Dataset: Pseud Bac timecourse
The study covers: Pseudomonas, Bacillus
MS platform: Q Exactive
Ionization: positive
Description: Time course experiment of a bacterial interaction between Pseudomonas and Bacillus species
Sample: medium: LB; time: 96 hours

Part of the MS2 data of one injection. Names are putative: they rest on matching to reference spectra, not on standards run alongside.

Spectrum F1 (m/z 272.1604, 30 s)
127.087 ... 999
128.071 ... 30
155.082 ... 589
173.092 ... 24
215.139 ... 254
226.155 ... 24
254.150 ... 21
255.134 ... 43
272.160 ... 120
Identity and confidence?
Composition C12H22N3O4+; not identified further. Likely class: Polypeptides.
Assigned peaks: 127.087 = C6H11N2O+; 155.082 = C7H11N2O2+; 215.139 = C10H19N2O3+ (loss of C2H3NO); 255.134 = C12H19N2O4+ (loss of NH3); 272.160 = C12H22N3O4+ precursor

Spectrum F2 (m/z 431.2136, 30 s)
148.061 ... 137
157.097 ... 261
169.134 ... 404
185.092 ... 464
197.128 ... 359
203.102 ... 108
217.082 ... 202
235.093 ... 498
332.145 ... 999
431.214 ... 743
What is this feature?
Likely formula C18H30N4O8 ([M+H]+, ion C18H31N4O8+).
Assigned peaks: 148.061 = C5H10NO4+; 157.097 = C7H13N2O2+; 169.134 = C9H17N2O+; 185.092 = C8H13N2O3+; 197.128 = C10H17N2O2+; 203.102 = C8H15N2O4+; 217.082 = C8H13N2O5+; 235.093 = C8H15N2O6+; 332.145 = C13H22N3O7+ (loss of C5H9NO); 431.214 = C18H31N4O8+ precursor
Candidates for C18H30N4O8 [M+H]+, with the chance of each: CC(C)C(N)C(=O)N1CCCC1C(=O)NC(CO)C(=O)NC(CCC(=O)O)C(=O)O (in silico), p=22%; something else, p=78%

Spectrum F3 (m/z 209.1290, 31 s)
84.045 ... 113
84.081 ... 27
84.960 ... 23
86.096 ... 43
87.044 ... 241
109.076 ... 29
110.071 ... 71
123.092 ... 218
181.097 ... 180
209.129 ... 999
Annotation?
Tentative composition C11H17N2O2+.
Assigned peaks: 84.045 = C4H6NO+; 84.081 = C5H10N+; 86.096 = C5H12N+; 87.044 = C4H7O2+; 109.076 = C6H9N2+; 123.092 = C7H11N2+ (loss of C4H6O2); 181.097 = C9H13N2O2+ (loss of C2H4); 209.129 = C11H17N2O2+ precursor

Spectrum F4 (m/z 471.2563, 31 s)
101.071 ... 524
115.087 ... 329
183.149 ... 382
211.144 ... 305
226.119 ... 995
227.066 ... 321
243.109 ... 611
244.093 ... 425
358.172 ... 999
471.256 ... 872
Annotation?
Likely formula C20H34N6O7 ([M+H]+, ion C20H35N6O7+). Likely class: Polypeptides.
Assigned peaks: 101.071 = C4H9N2O+; 115.087 = C5H11N2O+; 183.149 = C10H19N2O+; 211.144 = C11H19N2O2+; 226.119 = C10H16N3O3+; 227.066 = C9H11N2O5+; 243.109 = C9H15N4O4+; 244.093 = C9H14N3O5+; 358.172 = C14H24N5O6+; 471.256 = C20H35N6O7+ precursor

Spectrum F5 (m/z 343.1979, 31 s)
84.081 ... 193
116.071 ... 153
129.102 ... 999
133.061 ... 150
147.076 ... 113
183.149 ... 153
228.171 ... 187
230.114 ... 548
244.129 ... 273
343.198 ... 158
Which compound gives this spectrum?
Likely formula C15H26N4O5 ([M+H]+, ion C15H27N4O5+).
Assigned peaks: 84.081 = C5H10N+; 116.071 = C5H10NO2+; 129.102 = C6H13N2O+; 133.061 = C4H9N2O3+; 147.076 = C5H11N2O3+; 183.149 = C10H19N2O+; 228.171 = C11H22N3O2+; 230.114 = C9H16N3O4+; 244.129 = C10H18N3O4+ (loss of C5H9NO); 343.198 = C15H27N4O5+ precursor

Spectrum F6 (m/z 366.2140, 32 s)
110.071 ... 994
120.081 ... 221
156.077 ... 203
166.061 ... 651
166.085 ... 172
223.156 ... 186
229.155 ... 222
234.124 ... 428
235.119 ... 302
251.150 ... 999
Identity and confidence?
Likely formula C17H27N5O4 ([M+H]+, ion C17H28N5O4+).
Assigned peaks: 110.071 = C5H8N3+; 120.081 = C8H10N+; 156.077 = C6H10N3O2+; 166.061 = C7H8N3O2+; 166.085 = C7H10N4O+•; 223.156 = C11H19N4O+; 229.155 = C11H21N2O3+; 234.124 = C12H16N3O2+; 235.119 = C11H15N4O2+; 251.150 = C12H19N4O2+
Candidates for C17H27N5O4 [M+H]+, with the chance of each: CC(C)CC(N)C(=O)NC(Cc1cnc[nH]1)C(=O)N1CCCC1C(=O)O, p=47%; CCC(C)C(N)C(=O)NC(Cc1cnc[nH]1)C(=O)N1CCCC1C(=O)O, p=11%; something else, p=42%

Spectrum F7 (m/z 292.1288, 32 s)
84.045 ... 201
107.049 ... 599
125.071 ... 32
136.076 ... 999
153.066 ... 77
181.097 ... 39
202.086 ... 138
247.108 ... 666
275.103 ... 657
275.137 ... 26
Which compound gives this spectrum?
Composition C14H18N3O4+; not identified further.
Assigned peaks: 84.045 = C4H6NO+; 107.049 = C7H7O+; 136.076 = C8H10NO+; 153.066 = C7H9N2O2+; 202.086 = C12H12NO2+ (loss of C2H6N2O2); 247.108 = C13H15N2O3+ (loss of CH3NO); 275.103 = C14H15N2O4+ (loss of NH3)
Candidates for C14H17N3O4 [M+H]+, with the chance of each: NC(=O)CCC1NC(=O)C(Cc2ccc(O)cc2)NC1=O (in silico), p=12%; something else, p=88%

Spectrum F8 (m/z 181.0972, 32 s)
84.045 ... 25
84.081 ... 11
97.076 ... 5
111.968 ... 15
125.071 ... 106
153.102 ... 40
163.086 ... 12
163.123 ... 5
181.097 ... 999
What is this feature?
Composition C9H13N2O2+; not identified further. Possibly formed in the source.
Assigned peaks: 84.045 = C4H6NO+ (loss of C5H7NO); 84.081 = C5H10N+ (loss of C4H3NO2); 97.076 = C5H9N2+ (loss of C4H4O2); 125.071 = C6H9N2O+ (loss of C3H4O); 153.102 = C8H13N2O+ (loss of CO); 163.086 = C9H11N2O+ (loss of H2O); 181.097 = C9H13N2O2+ precursor

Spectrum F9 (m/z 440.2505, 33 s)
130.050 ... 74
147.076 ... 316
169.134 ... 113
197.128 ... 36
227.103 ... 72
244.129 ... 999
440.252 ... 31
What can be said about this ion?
Likely formula C20H33N5O6 ([M+H]+, ion C20H34N5O6+). Likely class: Polypeptides.
Assigned peaks: 130.050 = C5H8NO3+; 147.076 = C5H11N2O3+; 169.134 = C9H17N2O+; 227.103 = C10H15N2O4+; 244.129 = C10H18N3O4+; 440.252 = C20H34N5O6+ precursor
Candidates for C20H33N5O6 [M+H]+, with the chance of each: CC(C)C(NC(=O)C1CCCN1)C(=O)N1CCCC1C(=O)NC(CCC(N)=O)C(=O)O (in silico), p=24%; something else, p=76%

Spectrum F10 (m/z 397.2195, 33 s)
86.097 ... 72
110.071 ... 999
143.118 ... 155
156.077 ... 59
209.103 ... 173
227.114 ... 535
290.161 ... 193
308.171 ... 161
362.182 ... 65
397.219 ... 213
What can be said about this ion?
Likely formula C17H28N6O5 ([M+H]+, ion C17H29N6O5+).
Assigned peaks: 86.097 = C5H12N+; 110.071 = C5H8N3+; 143.118 = C7H15N2O+; 156.077 = C6H10N3O2+; 209.103 = C9H13N4O2+; 227.114 = C9H15N4O3+; 290.161 = C14H20N5O2+; 308.171 = C14H22N5O3+ (loss of C3H7NO2); 362.182 = C17H24N5O4+ (loss of H2O + NH3); 397.219 = C17H29N6O5+ precursor
Candidates for C17H28N6O5 [M+H]+, with the chance of each: CC(C)CC(NC(=O)CN)C(=O)NC(Cc1cnc[nH]1)C(=O)NC(C)C(=O)O (in silico), p=12%; CCC(C)C(NC(=O)CN)C(=O)NC(Cc1cnc[nH]1)C(=O)NC(C)C(=O)O (in silico), p=10%; something else, p=78%

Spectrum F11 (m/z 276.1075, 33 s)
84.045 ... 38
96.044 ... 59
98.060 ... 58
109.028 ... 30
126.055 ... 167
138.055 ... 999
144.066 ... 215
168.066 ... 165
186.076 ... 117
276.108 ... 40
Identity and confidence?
Composition C11H18NO7+; not identified further.
Assigned peaks: 96.044 = C5H6NO+; 98.060 = C5H8NO+; 126.055 = C6H8NO2+; 138.055 = C7H8NO2+; 144.066 = C6H10NO3+; 168.066 = C8H10NO3+; 186.076 = C8H12NO4+ (loss of C3H6O3); 276.108 = C11H18NO7+ precursor

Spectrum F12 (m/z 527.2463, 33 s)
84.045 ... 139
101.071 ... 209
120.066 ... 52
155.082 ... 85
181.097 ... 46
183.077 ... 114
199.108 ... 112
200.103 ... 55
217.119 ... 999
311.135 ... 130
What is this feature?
Likely formula C22H34N6O9 ([M+H]+, ion C22H35N6O9+).
Assigned peaks: 84.045 = C4H6NO+; 101.071 = C4H9N2O+; 120.066 = C4H10NO3+; 155.082 = C7H11N2O2+; 181.097 = C9H13N2O2+; 183.077 = C8H11N2O3+; 199.108 = C9H15N2O3+; 200.103 = C8H14N3O3+; 217.119 = C9H17N2O4+
Candidates for C22H34N6O9 [M+H]+, with the chance of each: CC(NC(=O)C1CCC(=O)N1)C(=O)NC(CCC(N)=O)C(=O)N1CCCC1C(=O)NC(C(=O)O)C(C)O (in silico), p=18%; something else, p=82%

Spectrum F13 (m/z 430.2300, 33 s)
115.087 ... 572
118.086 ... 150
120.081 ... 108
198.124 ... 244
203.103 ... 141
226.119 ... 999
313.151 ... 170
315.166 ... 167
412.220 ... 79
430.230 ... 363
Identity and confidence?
Likely formula C18H31N5O7 ([M+H]+, ion C18H32N5O7+).
Assigned peaks: 115.087 = C5H11N2O+; 118.086 = C5H12NO2+; 120.081 = C8H10N+; 198.124 = C9H16N3O2+; 203.103 = C8H15N2O4+; 226.119 = C10H16N3O3+; 313.151 = C13H21N4O5+; 315.166 = C13H23N4O5+; 412.220 = C18H30N5O6+ (loss of H2O); 430.230 = C18H32N5O7+ precursor
Candidates for C18H31N5O7 [M+H]+, with the chance of each: CC(C)C(NC(=O)C(CO)NC(=O)C(CCC(N)=O)NC(=O)C1CCCN1)C(=O)O (in silico), p=18%; something else, p=82%

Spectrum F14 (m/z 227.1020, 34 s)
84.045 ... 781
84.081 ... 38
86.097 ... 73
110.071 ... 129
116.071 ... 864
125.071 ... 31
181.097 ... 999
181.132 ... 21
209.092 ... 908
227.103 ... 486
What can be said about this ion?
Composition C10H15N2O4+; not identified further. Possibly formed in the source.
Assigned peaks: 84.045 = C4H6NO+; 86.097 = C5H12N+; 116.071 = C5H10NO2+; 181.097 = C9H13N2O2+ (loss of CH2O2); 209.092 = C10H13N2O3+ (loss of H2O); 227.103 = C10H15N2O4+ precursor

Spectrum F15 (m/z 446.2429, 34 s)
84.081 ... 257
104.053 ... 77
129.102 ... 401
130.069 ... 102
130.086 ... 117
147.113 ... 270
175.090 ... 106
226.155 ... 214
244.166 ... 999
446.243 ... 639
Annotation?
Likely formula C19H35N5O5S ([M+H]+, ion C19H36N5O5S+).
Assigned peaks: 84.081 = C5H10N+; 104.053 = C4H10NS+; 129.102 = C6H13N2O+; 130.069 = C6H12NS+; 130.086 = C6H12NO2+; 147.113 = C6H15N2O2+; 175.090 = C7H15N2OS+; 226.155 = C11H20N3O2+; 244.166 = C11H22N3O3+; 446.243 = C19H36N5O5S+ precursor
Candidates for C19H35N5O5S [M+H]+, with the chance of each: CSCCC(N)C(=O)NC(C)C(=O)N1CCCC1C(=O)NC(CCCCN)C(=O)O (in silico), p=23%; something else, p=77%

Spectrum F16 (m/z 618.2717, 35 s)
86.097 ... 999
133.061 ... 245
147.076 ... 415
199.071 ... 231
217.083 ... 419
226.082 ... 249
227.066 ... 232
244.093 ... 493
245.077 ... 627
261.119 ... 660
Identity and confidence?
Likely formula C24H39N7O12 ([M+H]+, ion C24H40N7O12+).
Assigned peaks: 86.097 = C5H12N+; 133.061 = C4H9N2O3+; 147.076 = C5H11N2O3+; 199.071 = C8H11N2O4+; 226.082 = C9H12N3O4+; 227.066 = C9H11N2O5+; 244.093 = C9H14N3O5+; 245.077 = C9H13N2O6+; 261.119 = C9H17N4O5+

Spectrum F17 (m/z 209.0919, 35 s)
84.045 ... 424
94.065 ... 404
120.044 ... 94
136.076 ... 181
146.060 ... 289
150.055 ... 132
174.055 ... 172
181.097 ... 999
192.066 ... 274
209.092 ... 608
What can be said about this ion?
Composition C10H13N2O3+; not identified further.
Assigned peaks: 84.045 = C4H6NO+; 94.065 = C6H8N+; 120.044 = C7H6NO+ (loss of C3H7NO2); 136.076 = C8H10NO+ (loss of C2H3NO2); 146.060 = C9H8NO+ (loss of CH5NO2); 150.055 = C8H8NO2+ (loss of C2H5NO); 174.055 = C10H8NO2+ (loss of H2O + NH3); 181.097 = C9H13N2O2+ (loss of CO); 192.066 = C10H10NO3+ (loss of NH3); 209.092 = C10H13N2O3+ precursor

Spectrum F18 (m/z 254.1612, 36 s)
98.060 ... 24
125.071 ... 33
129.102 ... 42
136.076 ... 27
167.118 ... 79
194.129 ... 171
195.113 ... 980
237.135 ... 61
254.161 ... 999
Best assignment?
Composition C11H20N5O2+; not identified further.
Assigned peaks: 129.102 = C6H13N2O+; 167.118 = C9H15N2O+ (loss of C2H5N3O); 194.129 = C10H16N3O+ (loss of CH4N2O); 195.113 = C10H15N2O2+ (loss of CH5N3); 237.135 = C11H17N4O2+ (loss of NH3); 254.161 = C11H20N5O2+ precursor

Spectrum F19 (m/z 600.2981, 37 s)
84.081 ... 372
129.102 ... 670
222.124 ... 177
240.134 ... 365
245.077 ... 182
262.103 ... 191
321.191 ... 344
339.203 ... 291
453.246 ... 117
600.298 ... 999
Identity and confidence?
Likely formula C25H41N7O10 ([M+H]+, ion C25H42N7O10+).
Assigned peaks: 84.081 = C5H10N+; 129.102 = C6H13N2O+; 222.124 = C11H16N3O2+; 240.134 = C11H18N3O3+; 262.103 = C9H16N3O6+; 339.203 = C16H27N4O4+; 600.298 = C25H42N7O10+ precursor
Candidates for C25H41N7O10 [M+H]+, with the chance of each: CC(C)C(NC(=O)C(CCCCN)NC(=O)C1CCC(=O)N1)C(=O)NC(CC(N)=O)C(=O)NC(CCC(=O)O)C(=O)O (in silico), p=18%; something else, p=82%

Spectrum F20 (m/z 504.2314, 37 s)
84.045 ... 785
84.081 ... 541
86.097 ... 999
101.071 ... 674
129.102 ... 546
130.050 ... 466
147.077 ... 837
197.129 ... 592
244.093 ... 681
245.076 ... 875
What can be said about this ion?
Likely formula C20H33N5O10 ([M+H]+, ion C20H34N5O10+).
Assigned peaks: 84.045 = C4H6NO+; 84.081 = C5H10N+; 86.097 = C5H12N+; 101.071 = C4H9N2O+; 129.102 = C6H13N2O+; 130.050 = C5H8NO3+; 147.077 = C5H11N2O3+; 197.129 = C10H17N2O2+; 244.093 = C9H14N3O5+; 245.076 = C9H13N2O6+
Candidates for C20H33N5O10 [M+H]+, with the chance of each: CC(C)CC(NC(=O)C(N)CCC(=O)O)C(=O)NC(CCC(N)=O)C(=O)NC(CC(=O)O)C(=O)O (in silico), p=12%; something else, p=88%

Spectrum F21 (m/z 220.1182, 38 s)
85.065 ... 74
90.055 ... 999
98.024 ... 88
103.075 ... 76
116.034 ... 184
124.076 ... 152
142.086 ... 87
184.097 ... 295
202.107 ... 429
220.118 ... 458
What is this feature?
[M+H]+ of pantothenic acid (C9H17NO5); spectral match. CC(C)(CO)C(O)C(=O)NCCC(=O)O.
Assigned peaks: 85.065 = C5H9O+; 90.055 = C3H8NO2+; 98.024 = C4H4NO2+; 103.075 = C5H11O2+; 116.034 = C4H6NO3+; 124.076 = C7H10NO+ (loss of C2H8O4); 142.086 = C7H12NO2+ (loss of C2H6O3); 184.097 = C9H14NO3+ (loss of 2 H2O); 202.107 = C9H16NO4+ (loss of H2O); 220.118 = C9H18NO5+ precursor

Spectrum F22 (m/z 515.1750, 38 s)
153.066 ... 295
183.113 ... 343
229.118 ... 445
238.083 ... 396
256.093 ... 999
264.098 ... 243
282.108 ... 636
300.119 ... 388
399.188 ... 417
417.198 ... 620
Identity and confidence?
Likely formula C17H31N4O12P ([M+H]+, ion C17H32N4O12P+).
Assigned peaks: 153.066 = C7H9N2O2+; 183.113 = C9H15N2O2+; 229.118 = C10H17N2O4+; 238.083 = C10H12N3O4+; 256.093 = C10H14N3O5+; 264.098 = C12H14N3O4+; 282.108 = C12H16N3O5+; 300.119 = C12H18N3O6+; 417.198 = C17H29N4O8+ (loss of H3PO4)

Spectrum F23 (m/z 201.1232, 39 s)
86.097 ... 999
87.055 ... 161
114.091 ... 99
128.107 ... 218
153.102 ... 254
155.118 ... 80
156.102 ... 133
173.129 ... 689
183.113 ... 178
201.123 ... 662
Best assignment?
Composition C9H17N2O3+; not identified further.
Assigned peaks: 86.097 = C5H12N+; 87.055 = C3H7N2O+; 114.091 = C6H12NO+ (loss of C3H5NO2); 128.107 = C7H14NO+ (loss of C2H3NO2); 153.102 = C8H13N2O+ (loss of CH4O2); 155.118 = C8H15N2O+ (loss of CH2O2); 156.102 = C8H14NO2+ (loss of CH3NO); 173.129 = C8H17N2O2+ (loss of CO); 183.113 = C9H15N2O2+ (loss of H2O); 201.123 = C9H17N2O3+ precursor

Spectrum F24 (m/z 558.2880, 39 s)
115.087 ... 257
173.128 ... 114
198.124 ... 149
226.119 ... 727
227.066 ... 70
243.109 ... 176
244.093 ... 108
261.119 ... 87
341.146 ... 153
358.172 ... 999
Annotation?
Likely formula C23H39N7O9 ([M+H]+, ion C23H40N7O9+).
Assigned peaks: 115.087 = C5H11N2O+; 173.128 = C8H17N2O2+; 198.124 = C9H16N3O2+; 226.119 = C10H16N3O3+; 227.066 = C9H11N2O5+; 243.109 = C9H15N4O4+; 244.093 = C9H14N3O5+; 261.119 = C9H17N4O5+; 341.146 = C14H21N4O6+; 358.172 = C14H24N5O6+
Candidates for C23H39N7O9 [M+H]+, with the chance of each: CC(C)CC(NC(=O)C(N)CO)C(=O)N1CCCC1C(=O)NC(CCC(N)=O)C(=O)NC(CC(N)=O)C(=O)O, p=16%; CCC(C)C(NC(=O)C(N)CO)C(=O)N1CCCC1C(=O)NC(CCC(N)=O)C(=O)NC(CC(N)=O)C(=O)O (in silico), p=9%; something else, p=75%

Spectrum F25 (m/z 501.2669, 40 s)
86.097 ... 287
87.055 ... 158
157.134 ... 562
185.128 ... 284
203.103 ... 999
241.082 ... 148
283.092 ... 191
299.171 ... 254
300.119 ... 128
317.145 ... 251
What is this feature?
Likely formula C21H36N6O8 ([M+H]+, ion C21H37N6O8+).
Assigned peaks: 86.097 = C5H12N+; 87.055 = C3H7N2O+; 157.134 = C8H17N2O+; 185.128 = C9H17N2O2+; 203.103 = C8H15N2O4+; 241.082 = C10H13N2O5+; 283.092 = C12H15N2O6+; 300.119 = C12H18N3O6+; 317.145 = C12H21N4O6+

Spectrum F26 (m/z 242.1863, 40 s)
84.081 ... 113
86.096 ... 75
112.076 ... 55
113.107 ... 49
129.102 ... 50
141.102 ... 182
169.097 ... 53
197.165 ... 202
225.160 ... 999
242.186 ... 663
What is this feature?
Likely formula C12H23N3O2 ([M+H]+, ion C12H24N3O2+).
Assigned peaks: 84.081 = C5H10N+; 86.096 = C5H12N+; 112.076 = C6H10NO+; 113.107 = C6H13N2+; 129.102 = C6H13N2O+; 141.102 = C7H13N2O+; 169.097 = C8H13N2O2+ (loss of C4H11N); 197.165 = C11H21N2O+ (loss of CH3NO); 225.160 = C12H21N2O2+ (loss of NH3); 242.186 = C12H24N3O2+ precursor
Candidates for C12H23N3O2 [M+H]+, with the chance of each: 3-(4-aminobutyl)-6-(2-methylpropyl)piperazine-2,5-dione, CC(C)CC1NC(=O)C(CCCCN)NC1=O, p=40%; 3-(4-aminobutyl)-6-[(2S)-butan-2-yl]piperazine-2,5-dione, CCC(C)C1NC(=O)C(CCCCN)NC1=O (in silico), p=10%; something else, p=50%

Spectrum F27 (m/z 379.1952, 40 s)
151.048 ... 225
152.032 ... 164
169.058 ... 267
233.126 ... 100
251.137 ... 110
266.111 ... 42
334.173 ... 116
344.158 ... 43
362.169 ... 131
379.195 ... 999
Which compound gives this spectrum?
Likely formula C16H28N4O5 ([M+Na]+, ion C16H28N4NaO5+).
Assigned peaks: 151.048 = C5H8N2NaO2+; 152.032 = C5H7NNaO3+; 169.058 = C5H10N2NaO3+; 233.126 = C11H18N2NaO2+; 251.137 = C11H20N2NaO3+; 266.111 = C10H17N3NaO4+; 334.173 = C15H25N3NaO4+ (loss of CH3NO); 362.169 = C16H25N3NaO5+ (loss of NH3); 379.195 = C16H28N4NaO5+ precursor

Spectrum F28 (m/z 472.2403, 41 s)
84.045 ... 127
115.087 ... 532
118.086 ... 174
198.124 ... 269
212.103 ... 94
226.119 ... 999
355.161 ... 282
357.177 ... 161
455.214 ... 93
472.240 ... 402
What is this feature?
Likely formula C20H33N5O8 ([M+H]+, ion C20H34N5O8+).
Assigned peaks: 84.045 = C4H6NO+; 115.087 = C5H11N2O+; 118.086 = C5H12NO2+; 198.124 = C9H16N3O2+; 212.103 = C9H14N3O3+; 226.119 = C10H16N3O3+; 355.161 = C15H23N4O6+; 357.177 = C15H25N4O6+; 455.214 = C20H31N4O8+ (loss of NH3); 472.240 = C20H34N5O8+ precursor
Candidates for C20H33N5O8 [M+H]+, with the chance of each: CC(C)C(NC(=O)C(CCC(=O)O)NC(=O)C(CCC(N)=O)NC(=O)C1CCCN1)C(=O)O (in silico), p=17%; something else, p=83%

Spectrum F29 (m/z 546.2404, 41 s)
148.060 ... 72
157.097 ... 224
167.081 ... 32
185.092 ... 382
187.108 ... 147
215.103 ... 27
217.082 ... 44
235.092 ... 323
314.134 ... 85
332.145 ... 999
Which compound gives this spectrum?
Likely formula C22H35N5O11 ([M+H]+, ion C22H36N5O11+).
Assigned peaks: 148.060 = C5H10NO4+; 157.097 = C7H13N2O2+; 185.092 = C8H13N2O3+; 187.108 = C8H15N2O3+; 217.082 = C8H13N2O5+; 235.092 = C8H15N2O6+; 314.134 = C13H20N3O6+; 332.145 = C13H22N3O7+
Candidates for C22H35N5O11 [M+H]+, with the chance of each: CC(C)C(NC(=O)C(N)CC(=O)O)C(=O)N1CCCC1C(=O)NC(CO)C(=O)NC(CCC(=O)O)C(=O)O (in silico), p=22%; something else, p=78%

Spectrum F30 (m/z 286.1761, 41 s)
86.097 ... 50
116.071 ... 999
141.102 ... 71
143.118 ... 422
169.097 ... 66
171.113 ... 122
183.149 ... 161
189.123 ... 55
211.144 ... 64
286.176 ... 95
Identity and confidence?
Likely formula C13H23N3O4 ([M+H]+, ion C13H24N3O4+).
Assigned peaks: 86.097 = C5H12N+; 116.071 = C5H10NO2+; 141.102 = C7H13N2O+; 143.118 = C7H15N2O+; 169.097 = C8H13N2O2+; 171.113 = C8H15N2O2+; 183.149 = C10H19N2O+; 189.123 = C8H17N2O3+ (loss of C5H7NO); 211.144 = C11H19N2O2+ (loss of C2H5NO2); 286.176 = C13H24N3O4+ precursor
Candidates for C13H23N3O4 [M+H]+, with the chance of each: Gly-Leu-Pro, CC(C)CC(NC(=O)CN)C(=O)N1CCCC1C(=O)O, p=14%; Ala-Val-Pro, CC(N)C(=O)NC(C(=O)N1CCCC1C(=O)O)C(C)C, p=9%; Gly-Ile-Pro, CCC(C)C(NC(=O)CN)C(=O)N1CCCC1C(=O)O, p=6%; CC(C)CC(N)C(=O)NCC(=O)N1CCCC1C(=O)O, p=6%; Val-Ala-Pro, CC(NC(=O)C(N)C(C)C)C(=O)N1CCCC1C(=O)O, p=3%; something else, p=62%

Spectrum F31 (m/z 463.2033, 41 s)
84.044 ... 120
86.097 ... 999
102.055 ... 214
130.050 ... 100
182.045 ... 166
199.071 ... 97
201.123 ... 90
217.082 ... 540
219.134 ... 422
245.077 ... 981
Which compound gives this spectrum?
Likely formula C18H30N4O10 ([M+H]+, ion C18H31N4O10+).
Assigned peaks: 84.044 = C4H6NO+; 86.097 = C5H12N+; 102.055 = C4H8NO2+; 130.050 = C5H8NO3+; 182.045 = C8H8NO4+; 199.071 = C8H11N2O4+; 201.123 = C9H17N2O3+; 217.082 = C8H13N2O5+; 219.134 = C9H19N2O4+; 245.077 = C9H13N2O6+
Candidates for C18H30N4O10 [M+H]+, with the chance of each: CC(C)CC(NC(=O)C(CCC(=O)O)NC(=O)C(N)CC(=O)O)C(=O)NC(CO)C(=O)O (in silico), p=6%; CCC(C)C(NC(=O)C(CCC(=O)O)NC(=O)C(N)CC(=O)O)C(=O)NC(CO)C(=O)O (in silico), p=4%; something else, p=90%

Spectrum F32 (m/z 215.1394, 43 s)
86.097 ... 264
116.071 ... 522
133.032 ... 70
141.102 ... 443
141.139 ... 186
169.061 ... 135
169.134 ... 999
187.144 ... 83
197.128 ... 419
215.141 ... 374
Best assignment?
Composition C10H19N2O3+; not identified further. Possibly formed in the source.
Assigned peaks: 86.097 = C5H12N+; 116.071 = C5H10NO2+ (loss of C5H9NO); 141.102 = C7H13N2O+ (loss of C3H6O2); 141.139 = C8H17N2+ (loss of C2H2O3); 169.134 = C9H17N2O+ (loss of CH2O2); 187.144 = C9H19N2O2+ (loss of CO); 197.128 = C10H17N2O2+ (loss of H2O); 215.141 = C10H19N2O3+ precursor

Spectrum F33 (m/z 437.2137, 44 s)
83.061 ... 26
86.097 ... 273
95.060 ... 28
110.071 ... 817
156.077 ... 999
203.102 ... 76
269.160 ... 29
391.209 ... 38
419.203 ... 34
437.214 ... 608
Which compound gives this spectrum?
Composition C19H29N6O6+; not identified further.
Assigned peaks: 86.097 = C5H12N+; 110.071 = C5H8N3+; 156.077 = C6H10N3O2+; 203.102 = C8H15N2O4+; 437.214 = C19H29N6O6+ precursor

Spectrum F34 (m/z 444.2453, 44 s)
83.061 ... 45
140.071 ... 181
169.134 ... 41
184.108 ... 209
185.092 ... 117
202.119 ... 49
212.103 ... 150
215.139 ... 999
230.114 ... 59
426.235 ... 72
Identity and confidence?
Likely formula C19H33N5O7 ([M+H]+, ion C19H34N5O7+).
Assigned peaks: 83.061 = C4H7N2+; 140.071 = C7H10NO2+; 169.134 = C9H17N2O+; 184.108 = C8H14N3O2+; 185.092 = C8H13N2O3+; 202.119 = C8H16N3O3+; 212.103 = C9H14N3O3+; 215.139 = C10H19N2O3+; 230.114 = C9H16N3O4+; 426.235 = C19H32N5O6+ (loss of H2O)
Candidates for C19H33N5O7 [M+H]+, with the chance of each: CC(C)C(NC(=O)C1CCCN1C(=O)C(NC(=O)C(N)CCC(N)=O)C(C)O)C(=O)O (in silico), p=18%; something else, p=82%

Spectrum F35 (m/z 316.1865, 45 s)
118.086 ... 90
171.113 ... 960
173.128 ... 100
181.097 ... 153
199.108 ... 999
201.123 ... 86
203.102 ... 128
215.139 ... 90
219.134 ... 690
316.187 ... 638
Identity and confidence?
Likely formula C14H25N3O5 ([M+H]+, ion C14H26N3O5+).
Assigned peaks: 118.086 = C5H12NO2+; 171.113 = C8H15N2O2+; 173.128 = C8H17N2O2+; 181.097 = C9H13N2O2+; 199.108 = C9H15N2O3+; 201.123 = C9H17N2O3+; 203.102 = C8H15N2O4+; 215.139 = C10H19N2O3+; 219.134 = C9H19N2O4+ (loss of C5H7NO); 316.187 = C14H26N3O5+ precursor
Candidates for C14H25N3O5 [M+H]+, with the chance of each: Pro-Thr-Val, CC(C)C(NC(=O)C(NC(=O)C1CCCN1)C(C)O)C(=O)O, p=45%; something else, p=55%

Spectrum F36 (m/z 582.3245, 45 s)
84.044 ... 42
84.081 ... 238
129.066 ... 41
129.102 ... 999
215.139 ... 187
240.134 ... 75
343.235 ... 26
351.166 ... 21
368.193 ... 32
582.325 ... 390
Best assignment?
Likely formula C26H43N7O8 ([M+H]+, ion C26H44N7O8+).
Assigned peaks: 84.044 = C4H6NO+; 84.081 = C5H10N+; 129.066 = C5H9N2O2+; 129.102 = C6H13N2O+; 215.139 = C10H19N2O3+; 240.134 = C11H18N3O3+; 582.325 = C26H44N7O8+ precursor

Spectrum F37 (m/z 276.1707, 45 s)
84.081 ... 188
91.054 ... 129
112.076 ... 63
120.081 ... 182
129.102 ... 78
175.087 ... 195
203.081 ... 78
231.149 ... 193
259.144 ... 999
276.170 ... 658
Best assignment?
Composition C15H22N3O2+; not identified further. Likely class: Carboxylic acids and derivatives.
Assigned peaks: 84.081 = C5H10N+; 91.054 = C7H7+; 112.076 = C6H10NO+; 120.081 = C8H10N+; 129.102 = C6H13N2O+; 175.087 = C10H11N2O+; 203.081 = C11H11N2O2+ (loss of C4H11N); 231.149 = C14H19N2O+ (loss of CH3NO); 259.144 = C15H19N2O2+ (loss of NH3); 276.170 = C15H22N3O2+ precursor
Candidates for C15H21N3O2 [M+H]+, with the chance of each: 3-(4-aminobutyl)-6-benzylpiperazine-2,5-dione, NCCCCC1NC(=O)C(Cc2ccccc2)NC1=O, p=41%; something else, p=59%

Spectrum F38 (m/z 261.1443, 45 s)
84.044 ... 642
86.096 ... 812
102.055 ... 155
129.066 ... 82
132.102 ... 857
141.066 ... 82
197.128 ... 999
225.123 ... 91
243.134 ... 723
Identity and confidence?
Likely formula C11H20N2O5 ([M+H]+, ion C11H21N2O5+).
Assigned peaks: 84.044 = C4H6NO+; 86.096 = C5H12N+; 102.055 = C4H8NO2+; 129.066 = C5H9N2O2+; 132.102 = C6H14NO2+; 141.066 = C6H9N2O2+; 197.128 = C10H17N2O2+ (loss of CH2O2 + H2O); 225.123 = C11H17N2O3+ (loss of 2 H2O); 243.134 = C11H19N2O4+ (loss of H2O)
Candidates for C11H20N2O5 [M+H]+, with the chance of each: Glu-Leu, CC(C)CC(NC(=O)C(N)CCC(=O)O)C(=O)O, p=50%; glutamylisoleucine, CCC(C)C(NC(=O)C(N)CCC(=O)O)C(=O)O, p=4%; something else, p=46%
